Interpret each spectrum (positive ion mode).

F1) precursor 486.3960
81.0703   3.7; 93.0699   3.2; 95.0857   3.3;
121.0650   6.7 "C8H9O+"; 138.0916   41.4 "C8H12NO+"; 139.0757   4.9 "C8H11O2+";
164.0709   11.5 "C9H10NO2+"; 180.1022   100.0 "C10H14NO2+"; 236.1496   4.3;
427.3582   5.4 "C29H47O2+ (loss of C2H5NO)"; 444.3845   25.2 "C29H50NO2+ (loss of C2H2O)"; 447.3492   3.0;
486.3915   6.5 "C31H52NO3+ precursor"
Best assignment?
Ion formula C31H52NO3+; adduct and structure open. Elutes at 12.6 min.

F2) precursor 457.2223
91.0544   16.6 "C7H7+"; 93.0701   31.0 "C7H9+"; 105.0701   19.2 "C8H9+";
107.0857   33.5 "C8H11+"; 119.0857   30.7 "C9H11+"; 133.1014   29.8 "C10H13+";
159.0807   21.9 "C11H11O+"; 175.0754   17.0 "C11H11O2+"; 177.0912   13.7 "C11H13O2+";
187.0758   31.8 "C12H11O2+"; 203.0705   55.2 "C12H11O3+"; 205.0862   54.0 "C12H13O3+";
231.0656   100.0 "C13H11O4+"; 241.0497   43.8 "C14H9O4+"; 249.0753   17.1 "C13H13O5+";
259.0601   39.6 "C14H11O5+"; 277.1075   24.2 "C15H17O5+"; 305.1011   33.9 "C16H17O6+";
337.1801   19.5 "C22H25O3+"; 365.1750   32.2 "C23H25O4+ (loss of C3H8O3)"; 383.1858   20.4 "C23H27O5+ (loss of C3H6O2)";
439.2109   37.8 "C26H31O6+ (loss of H2O)"
Annotation?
Best ion formula, uncertain: C26H33O7+. Elutes at 11.6 min.

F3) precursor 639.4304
72.0811   9.1 "C4H10N+"; 81.0705   3.6; 86.0966   17.4 "C5H12N+";
93.0704   3.5; 95.0860   3.1; 100.1122   100.0 "C6H14N+";
119.0864   3.4; 133.1022   3.7; 146.1177   3.7;
172.1336   3.8; 228.1599   11.2 "C12H22NO3+"; 285.2168   5.8 "C15H29N2O3+";
299.2321   13.6 "C16H31N2O3+"; 327.2281   18.9 "C17H31N2O4+"; 361.2360   4.0;
458.3215   5.2 "C23H44N3O6+"; 461.1252   4.3; 593.2908   5.7;
597.2498   15.1; 611.4394   38.0 "C32H59N4O7+ (loss of CO)"
What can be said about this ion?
Likely formula C33H58N4O8 ([M+H]+, ion C33H59N4O8+). Likely class: Peptidomimetics. Elutes at 13.3 min.
Chance of each structure for C33H58N4O8 [M+H]+: Sporidesmolide-I, CC(C)CC1N=C(O)C(C(C)C)N=C(O)C(C(C)C)OC(=O)C(CC(C)C)N(C)C(=O)C(C(C)C)N=C(O)C(C(C)C)OC1=O 0.30; CC(C)CC1NC(=O)C(C(C)C)NC(=O)CC(C)COC(=O)C(CC(C)C)N(C)C(=O)C(C(C)C)NC(=O)C(C(C)C)OC1=O 0.15; not listed 0.55

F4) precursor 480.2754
81.0702   5.6 "C6H9+"; 104.1071   5.0 "C5H14NO+"; 119.0859   3.2;
313.1058   4.1 "C18H17O5+"; 328.1550   6.6 "C19H22NO4+"; 333.1115   5.6;
348.1348   3.0; 384.1826   3.7; 389.1755   12.3;
404.1871   6.0; 409.2020   9.9 "C25H29O5+ (loss of C4H9N)"; 419.2099   3.6;
462.2646   100.0 "C29H36NO4+ (loss of H2O)"; 480.2750   92.7 "C29H38NO5+ precursor"
Which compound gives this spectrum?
Best ion formula, uncertain: C29H38NO5+. Elutes at 12.6 min.

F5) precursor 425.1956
79.0546   6.8 "C6H7+"; 81.0702   24.9 "C6H9+"; 83.0859   4.8 "C6H11+";
93.0701   6.3 "C7H9+"; 95.0857   11.5 "C7H11+"; 105.0701   5.7 "C8H9+";
107.0857   10.1 "C8H11+"; 109.1014   10.0 "C8H13+"; 119.0857   8.1 "C9H11+";
121.1013   10.7 "C9H13+"; 123.1171   4.8 "C9H15+"; 133.1014   7.1 "C10H13+";
135.1170   6.1 "C10H15+"; 147.1169   4.8 "C11H15+"; 159.1171   4.9 "C12H15+";
259.0968   11.2 "C15H15O4+"; 273.0761   5.5 "C15H13O5+"; 297.1116   4.4 "C18H17O4+";
301.1058   6.5 "C17H17O5+"; 379.1913   11.4 "C24H27O4+ (loss of CH2O2)"; 407.1864   9.1 "C25H27O5+ (loss of H2O)";
425.1971   100.0 "C25H29O6+ precursor"
What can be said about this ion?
Ion formula C25H29O6+; adduct and structure open. Elutes at 12.3 min.

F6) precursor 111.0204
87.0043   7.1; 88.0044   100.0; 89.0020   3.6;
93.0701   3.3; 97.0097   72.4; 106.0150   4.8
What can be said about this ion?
No annotation. Elutes at 12.5 min.

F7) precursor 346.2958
74.0604   40.8 "C3H8NO+"; 83.0857   3.4 "C6H11+"; 92.0708   70.9 "C3H10NO2+";
102.0551   7.5; 240.2690   10.7; 310.2741   18.3 "C19H36NO2+ (loss of 2 H2O)";
328.2849   100.0 "C19H38NO3+ (loss of H2O)"; 346.2961   17.3 "C19H40NO4+ precursor"
Identity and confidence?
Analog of 3-hydroxyhexadecanoyl GABA (CCCCCCCCCCCCCC(O)CC(=O)NCCCC(=O)O); mass difference -12.0000, -C. So [M+H]+ of C19H39NO4. The link is tentative. Elutes at 12.7 min.

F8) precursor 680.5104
81.0700   2.4 "C6H9+"; 83.0494   1.3 "C5H7O+"; 84.0810   13.1 "C5H10N+";
85.1016   2.7 "C6H13+"; 93.0701   1.7 "C7H9+"; 95.0857   5.9 "C7H11+";
97.0650   3.2 "C6H9O+"; 107.0858   2.2 "C8H11+"; 109.1016   2.1 "C8H13+";
113.0960   2.7 "C7H13O+"; 121.1013   1.5 "C9H13+"; 125.0602   2.2 "C7H9O2+";
128.1435   4.1 "C8H18N+"; 135.1171   1.6 "C10H15+"; 140.1433   4.0 "C9H18N+";
142.1593   31.0 "C9H20N+"; 143.0704   2.2 "C7H11O3+"; 153.1280   1.7 "C10H17O+";
158.1542   27.6 "C9H20NO+"; 227.1652   1.2; 662.4999   8.4 "C39H68NO7+ (loss of H2O)";
680.5111   100.0 "C39H70NO8+ precursor"
Identity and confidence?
Likely formula C39H69NO8 ([M+H]+, ion C39H70NO8+). Elutes at 11.4 min.

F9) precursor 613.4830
79.0546   37.2 "C6H7+"; 81.0701   77.7 "C6H9+"; 91.0543   31.7 "C7H7+";
93.0700   55.7 "C7H9+"; 95.0857   70.0 "C7H11+"; 105.0701   32.3 "C8H9+";
107.0857   45.0 "C8H11+"; 109.1014   35.2 "C8H13+"; 119.0858   30.5 "C9H11+";
121.1014   41.6 "C9H13+"; 131.0857   14.8 "C10H11+"; 133.1014   31.3 "C10H13+";
135.1170   36.8 "C10H15+"; 147.1171   25.5 "C11H15+"; 149.1325   16.8 "C11H17+";
159.1169   15.6 "C12H15+"; 161.1327   21.7 "C12H17+"; 179.1434   68.8 "C12H19O+";
259.2063   15.1 "C18H27O+"; 277.2160   44.4; 447.3469   19.8;
613.4880   100.0 "C39H65O5+ precursor"
What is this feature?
C39H64O5, [M+H]+: DG 36:6 or an isomer (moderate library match). Compound class: diacylglycerol. Elutes at 13.9 min.

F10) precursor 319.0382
81.0702   6.0; 93.0700   4.0; 95.0857   3.6;
109.1012   3.7; 119.0857   3.8; 160.0218   6.5 "C9H6NS+";
172.0393   4.1 "C10H6NO2+"; 184.0396   9.9 "C11H6NO2+"; 185.0474   11.1 "C11H7NO2+•";
188.0167   60.5 "C10H6NOS+"; 189.0246   9.5; 190.0322   6.1 "C10H8NOS+";
216.0118   100.0 "C11H6NO2S+"; 218.0275   21.9 "C11H8NO2S+"; 227.0457   5.2 "C12H7N2O3+ (loss of C2H4O2S)";
230.0275   3.9; 234.0228   7.0 "C11H8NO3S+ (loss of C3H3NO2)"; 244.0072   4.4;
262.0169   28.2 "C12H8NO4S+ (loss of C2H3NO)"; 273.0322   32.6 "C13H9N2O3S+ (loss of CH2O2)"; 273.1850   5.8;
319.0390   12.0 "C14H11N2O5S+ precursor"
What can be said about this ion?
Likely formula C14H10N2O5S ([M+H]+, ion C14H11N2O5S+). Elutes at 11.4 min.

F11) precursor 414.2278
81.0701   3.1; 107.0856   4.6 "C8H11+"; 119.0857   18.9 "C9H11+";
173.1328   4.0; 323.2003   5.3 "C22H27O2+ (loss of C2H5NO3)"; 327.1596   3.7;
341.2113   4.8 "C22H29O3+ (loss of C2H3NO2)"; 351.1964   10.6 "C23H27O3+ (loss of CH5NO2)"; 369.2070   21.7 "C23H29O4+ (loss of CH3NO)";
397.2015   100.0 "C24H29O5+ (loss of NH3)"; 414.2288   4.3 "C24H32NO5+ precursor"
What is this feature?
Best ion formula, uncertain: C24H32NO5+. Elutes at 11.7 min.

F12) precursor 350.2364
79.0546   8.0 "C6H7+"; 81.0700   6.2 "C6H9+"; 82.0654   32.6 "C5H8N+";
83.0858   6.7 "C6H11+"; 93.0700   7.1 "C7H9+"; 95.0856   5.3 "C7H11+";
96.0809   11.0 "C6H10N+"; 97.1014   3.3; 107.0857   4.5 "C8H11+";
121.1014   3.8; 124.0064   5.7 "C2H6NO3S+"; 138.0223   6.4 "C3H8NO3S+";
150.0220   13.4 "C4H8NO3S+"; 250.2531   65.8 "C17H32N+ (loss of H4O4S)"; 332.2254   100.0 "C17H34NO3S+ (loss of H2O)"
Which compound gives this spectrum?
Likely formula C17H35NO4S ([M+H]+, ion C17H36NO4S+). Elutes at 11.4 min.

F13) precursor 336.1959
200.0709   100.0 "C12H10NO2+"; 214.0866   16.6 "C13H12NO2+"; 226.0867   4.5 "C14H12NO2+";
228.1023   6.8 "C14H14NO2+"; 242.1179   3.9; 254.1181   5.8 "C16H16NO2+ (loss of C6H10)";
336.1960   91.0 "C22H26NO2+ precursor"
Identity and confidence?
Ion formula C22H26NO2+; adduct and structure open. Elutes at 12.7 min.

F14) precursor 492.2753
93.0701   7.9 "C7H9+"; 105.0700   5.7 "C8H9+"; 107.0857   10.8 "C8H11+";
119.0859   5.2 "C9H11+"; 121.1014   6.1 "C9H13+"; 133.0650   4.8 "C9H9O+";
133.1011   4.8 "C10H13+"; 260.1653   5.9 "C16H22NO2+"; 272.1281   8.0 "C16H18NO3+";
324.1962   7.4 "C21H26NO2+"; 338.1749   5.7 "C21H24NO3+"; 350.2483   4.9 "C24H32NO+";
352.2281   12.5 "C23H30NO2+"; 367.2516   25.1 "C24H33NO2+•"; 378.2444   14.4 "C25H32NO2+";
406.2388   18.4 "C26H32NO3+ (loss of C4H6O2)"; 418.2756   8.7 "C28H36NO2+ (loss of C2H2O3)"; 436.2855   100.0 "C28H38NO3+ (loss of C2O2)";
446.2702   17.9 "C29H36NO3+ (loss of CH2O2)"; 464.2803   27.8 "C29H38NO4+ (loss of CO)"; 474.2656   8.5 "C30H36NO4+ (loss of H2O)";
492.2751   56.2 "C30H38NO5+ precursor"
Identity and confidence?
Best ion formula, uncertain: C30H38NO5+. Elutes at 13.1 min.

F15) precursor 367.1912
81.0701   7.9 "C6H9+"; 93.0698   5.9 "C7H9+"; 95.0856   9.5 "C7H11+";
105.0700   5.4 "C8H9+"; 107.0855   8.7 "C8H11+"; 109.1013   12.2 "C8H13+";
119.0857   6.6 "C9H11+"; 121.1012   14.2 "C9H13+"; 133.1012   10.5 "C10H13+";
191.1071   5.4 "C12H15O2+"; 203.1066   12.0 "C13H15O2+"; 217.0865   17.0 "C13H13O3+";
219.1019   12.9 "C13H15O3+"; 231.1017   8.3 "C14H15O3+"; 245.1174   5.4 "C15H17O3+";
257.1172   12.9 "C16H17O3+"; 283.1324   8.7 "C18H19O3+ (loss of C5H8O)"; 297.1482   6.1 "C19H21O3+ (loss of C4H6O)";
311.1996   5.3 "C21H27O2+ (loss of C2O2)"; 321.1849   13.2 "C22H25O2+ (loss of CH2O2)"; 339.1960   100.0 "C22H27O3+ (loss of CO)";
367.1907   75.2 "C23H27O4+ precursor"
What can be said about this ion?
Best ion formula, uncertain: C23H27O4+. This ion alone may not settle the call. Elutes at 11.6 min.

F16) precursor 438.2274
72.0811   4.6 "C4H10N+"; 81.0702   3.3; 119.0855   3.3 "C9H11+";
271.0600   7.5 "C15H11O5+"; 286.0817   7.6; 286.1082   6.2 "C16H16NO4+";
286.1440   2.8; 342.1340   4.5 "C19H20NO5+ (loss of C7H12)"; 362.1392   9.3;
377.1674   4.8; 378.1692   3.2; 389.1754   12.8 "C25H25O4+ (loss of CH7NO)";
409.2019   9.4 "C25H29O5+ (loss of CH3N)"; 420.2177   83.0 "C26H30NO4+ (loss of H2O)"; 438.2295   100.0 "C26H32NO5+ precursor"
Annotation?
Best ion formula, uncertain: C26H32NO5+. Elutes at 11.5 min.

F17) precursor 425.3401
79.0545   24.3 "C6H7+"; 81.0702   92.8 "C6H9+"; 83.0858   58.7 "C6H11+";
93.0700   52.1 "C7H9+"; 95.0857   100.0 "C7H11+"; 97.1014   47.2 "C7H13+";
105.0701   32.8 "C8H9+"; 107.0857   54.2 "C8H11+"; 109.1014   74.5 "C8H13+";
119.0857   32.8 "C9H11+"; 121.0650   21.8 "C8H9O+"; 121.1014   48.7 "C9H13+";
123.1170   29.0 "C9H15+"; 133.1014   34.7 "C10H13+"; 135.1170   38.8 "C10H15+";
145.1014   27.0 "C11H13+"; 147.1170   23.1 "C11H15+"; 149.1331   20.0 "C11H17+";
161.1327   22.6 "C12H17+"; 389.3425   43.5; 407.3532   45.1;
425.3425   36.9 "C29H45O2+ precursor"
Identity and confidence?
Ion formula C29H45O2+; adduct and structure open. Likely class: Steroids and steroid derivatives. Elutes at 11.9 min.

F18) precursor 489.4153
71.0859   17.1 "C5H11+"; 79.0546   23.3 "C6H7+"; 81.0702   83.8 "C6H9+";
83.0858   28.8 "C6H11+"; 85.1015   13.0 "C6H13+"; 91.0545   18.1 "C7H7+";
93.0701   47.9 "C7H9+"; 95.0857   100.0 "C7H11+"; 97.1012   18.5 "C7H13+";
105.0701   23.9 "C8H9+"; 107.0858   36.2 "C8H11+"; 109.1015   46.9 "C8H13+";
119.0857   16.4 "C9H11+"; 121.1014   54.7 "C9H13+"; 123.1170   19.8 "C9H15+";
133.1015   14.8 "C10H13+"; 135.1170   34.4 "C10H15+"; 149.1328   20.2 "C11H17+";
399.3625   19.1 "C28H47O+ (loss of H10O5)"; 417.3736   96.5 "C28H49O2+ (loss of H8O4)"; 435.3839   70.1 "C28H51O3+ (loss of 3 H2O)";
447.3469   20.5
What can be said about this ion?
Likely formula C28H56O6 ([M+H]+, ion C28H57O6+). Elutes at 12.6 min.
Chance of each structure for C28H56O6 [M+H]+: Tetrasclerol G, CCCCCCCCCCCCCC(O)C(O)CCC(O)C(O)CCCCCCCCC(=O)O 0.21; cyclooctacosane-1,1,2,2,3,3-hexol, OC1(O)CCCCCCCCCCCCCCCCCCCCCCCCCC(O)(O)C1(O)O 0.04; not listed 0.75

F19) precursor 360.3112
74.0604   39.8 "C3H8NO+"; 92.0708   74.9 "C3H10NO2+"; 102.0552   7.3 "C4H8NO2+";
128.0706   3.0; 254.2843   6.8 "C17H36N+"; 324.2900   17.9 "C20H38NO2+ (loss of 2 H2O)";
342.3011   100.0 "C20H40NO3+ (loss of H2O)"; 360.3123   20.4 "C20H42NO4+ precursor"
Best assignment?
Likely formula C20H41NO4 ([M+H]+, ion C20H42NO4+). Elutes at 13.0 min.

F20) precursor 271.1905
79.0546   19.4 "C6H7+"; 81.0701   45.3 "C6H9+"; 83.0495   11.8 "C5H7O+";
93.0700   45.4 "C7H9+"; 95.0857   24.6 "C7H11+"; 97.0650   22.6 "C6H9O+";
97.1014   25.4 "C7H13+"; 105.0704   9.2 "C8H9+"; 107.0856   17.7 "C8H11+";
111.1171   13.2 "C8H15+"; 119.0855   12.8 "C9H11+"; 121.1013   98.4 "C9H13+";
131.0857   18.9 "C10H11+"; 139.1119   100.0 "C9H15O+"; 149.0965   20.1 "C10H13O+";
157.1015   6.4; 167.1072   9.4 "C10H15O2+"; 185.1539   10.6;
207.1383   12.5; 225.1486   6.7; 231.1596   41.6;
271.1905   98.7 "C15H27O4+ precursor"
What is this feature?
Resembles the [M+H]+ spectrum of 10-Methoxy-10-oxodecanoic acid (COC(=O)CCCCCCCCC(=O)O, m/z 217.1434); the precursor differs by +C4H6. So [M+H]+ of C15H26O4. The formula is firmer than the structure. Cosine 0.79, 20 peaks. Elutes at 11.2 min.

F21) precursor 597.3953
79.0544   6.8 "C6H7+"; 93.0696   7.4 "C7H9+"; 95.0864   8.3 "C7H11+";
105.0606   4.9; 105.0699   6.5 "C8H9+"; 107.0856   9.1 "C8H11+";
109.1015   10.0 "C8H13+"; 109.9135   5.3; 119.0858   7.2 "C9H11+";
121.1022   5.4 "C9H13+"; 203.1799   7.8 "C15H23+"; 209.0794   5.7;
244.0730   6.0; 257.0813   12.6 "C15H13O4+"; 259.0965   76.7 "C15H15O4+";
283.0963   11.4 "C17H15O4+"; 327.1291   5.6; 393.2058   7.5 "C25H29O4+";
394.4600   5.3; 461.2702   20.9 "C30H37O4+"; 597.3935   100.0 "C40H53O4+ precursor"
Identity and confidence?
Ion formula C40H53O4+; adduct and structure open. Likely class: Prenol lipids. Elutes at 15.2 min.

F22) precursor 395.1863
81.0701   5.3 "C6H9+"; 93.0702   12.5 "C7H9+"; 95.0859   5.9 "C7H11+";
105.0701   5.8 "C8H9+"; 107.0856   5.1 "C8H11+"; 119.0856   7.1 "C9H11+";
121.1015   13.8 "C9H13+"; 133.1010   4.5 "C10H13+"; 145.1015   3.9 "C11H13+";
219.0290   6.5 "C11H7O5+"; 233.0253   4.1; 233.0471   4.8;
243.0656   6.8 "C14H11O4+"; 246.0527   7.3 "C13H10O5+•"; 261.0760   16.5 "C14H13O5+";
273.0758   21.8 "C15H13O5+"; 275.0911   13.3 "C15H15O5+"; 312.0989   8.2 "C18H16O5+•";
321.1125   5.1 "C20H17O4+ (loss of C4H10O)"; 327.1245   6.1 "C19H19O5+ (loss of C5H8)"; 377.1749   9.1 "C24H25O4+ (loss of H2O)";
395.1867   100.0 "C24H27O5+ precursor"
Annotation?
Precursor ion composition C24H27O5+; no structure assigned. Elutes at 12.0 min.

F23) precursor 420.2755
79.0547   2.5; 81.0702   4.5 "C6H9+"; 91.0544   2.4;
95.0858   4.1 "C7H11+"; 112.0395   26.7 "C5H6NO2+"; 140.0344   67.8 "C6H6NO3+";
153.0551   3.8 "C8H9O3+"; 246.1498   3.4 "C15H20NO2+"; 256.1334   3.4;
274.1437   4.9 "C16H20NO3+"; 276.2697   3.3 "C19H34N+"; 302.1758   3.2 "C18H24NO3+";
420.2773   100.0 "C24H38NO5+ precursor"
What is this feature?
Ion formula C24H38NO5+; adduct and structure open. Elutes at 12.1 min.

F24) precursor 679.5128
86.0966   100.0 "C5H12N+"; 154.1593   15.7 "C10H20N+"; 199.1808   64.9 "C11H23N2O+";
227.1759   72.3 "C12H23N2O2+"; 267.2431   14.2 "C16H31N2O+"; 295.2379   14.5 "C17H31N2O2+";
340.2603   30.7 "C18H34N3O3+"; 367.2464   4.8 "C17H31N6O3+"; 408.3226   7.7 "C23H42N3O3+";
423.2719   4.4 "C20H35N6O4+"; 425.3493   6.3 "C23H45N4O3+"; 453.3442   22.9 "C24H45N4O4+";
521.4075   8.1 "C29H53N4O4+"; 538.4330   4.8 "C29H56N5O4+"; 566.4288   20.4 "C30H56N5O5+";
651.5167   3.4; 679.5156   39.4 "C36H67N6O6+ precursor"
Annotation?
Likely formula C36H66N6O6 ([M+H]+, ion C36H67N6O6+). Likely class: Carboxylic acids and derivatives. Elutes at 12.7 min.
Chance of each structure for C36H66N6O6 [M+H]+: CC(C)CC1NC(=O)C(CC(C)C)NC(=O)C(CC(C)C)NC(=O)C(CC(C)C)NC(=O)C(CC(C)C)NC(=O)C(CC(C)C)NC1=O 0.30; not listed 0.70

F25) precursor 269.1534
71.0497   7.6 "C4H7O+"; 81.0702   13.9 "C6H9+"; 83.0860   6.6 "C6H11+";
93.0700   9.4 "C7H9+"; 95.0857   9.5 "C7H11+"; 107.0859   9.3 "C8H11+";
109.1014   10.5 "C8H13+"; 121.1015   7.4 "C9H13+"; 171.1169   7.2 "C13H15+ (loss of C5H6O2)";
183.0810   8.9 "C13H11O+ (loss of C5H10O)"; 187.1121   7.0 "C13H15O+ (loss of C5H6O)"; 197.0964   20.2 "C14H13O+ (loss of C4H8O)";
198.1042   42.9 "C14H14O+•"; 199.1121   19.4 "C14H15O+ (loss of C4H6O)"; 209.0970   11.9 "C15H13O+ (loss of C3H8O)";
211.0757   12.8 "C14H11O2+ (loss of C4H10)"; 212.0833   16.5 "C14H12O2+•"; 226.0992   15.3 "C15H14O2+•";
227.1071   59.3 "C15H15O2+ (loss of C3H6)"; 236.1201   12.1 "C17H16O+•"; 251.1439   13.8 "C18H19O+ (loss of H2O)";
269.1552   100.0 "C18H21O2+ precursor"
What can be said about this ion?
Ion formula C18H21O2+; adduct and structure open. Elutes at 13.1 min.

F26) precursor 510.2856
93.0700   3.4 "C7H9+"; 95.0856   2.8; 105.0702   4.0 "C8H9+";
107.0856   3.2 "C8H11+"; 119.0858   12.5 "C9H11+"; 131.0858   2.7;
133.1015   3.1 "C10H13+"; 140.1071   3.6 "C8H14NO+"; 145.1013   2.9;
159.1170   2.9; 173.1329   4.2 "C13H17+"; 175.1484   2.7;
179.0711   4.5 "C10H11O3+"; 205.0498   5.8 "C11H9O4+"; 257.0806   3.4 "C15H13O4+";
264.1597   16.6 "C15H22NO3+"; 274.1436   4.2 "C16H20NO3+"; 290.1393   5.9 "C16H20NO4+";
330.1705   4.4 "C19H24NO4+"; 464.2823   11.7 "C29H38NO4+ (loss of CH2O2)"; 492.2752   74.7 "C30H38NO5+ (loss of H2O)";
510.2849   100.0 "C30H40NO6+ precursor"
Annotation?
Ion formula C30H40NO6+; adduct and structure open. Elutes at 12.5 min.

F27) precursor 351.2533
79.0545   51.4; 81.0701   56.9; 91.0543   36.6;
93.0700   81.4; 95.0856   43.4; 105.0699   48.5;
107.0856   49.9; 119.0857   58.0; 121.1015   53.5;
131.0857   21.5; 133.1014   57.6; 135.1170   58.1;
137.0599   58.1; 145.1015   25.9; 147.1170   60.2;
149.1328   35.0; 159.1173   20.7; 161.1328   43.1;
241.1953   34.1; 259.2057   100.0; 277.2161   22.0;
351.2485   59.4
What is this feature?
No confident match or formula. Elutes at 11.2 min.

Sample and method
Source: Solanum lycopersicum
Instrument: Q Exactive
This injection: method: Scherzo column, positive ESI, Q Exactive; material: Surface; extract: moist swab (50% ethanol)
Dataset: Tomato Endophyte Positive Mode
Accession: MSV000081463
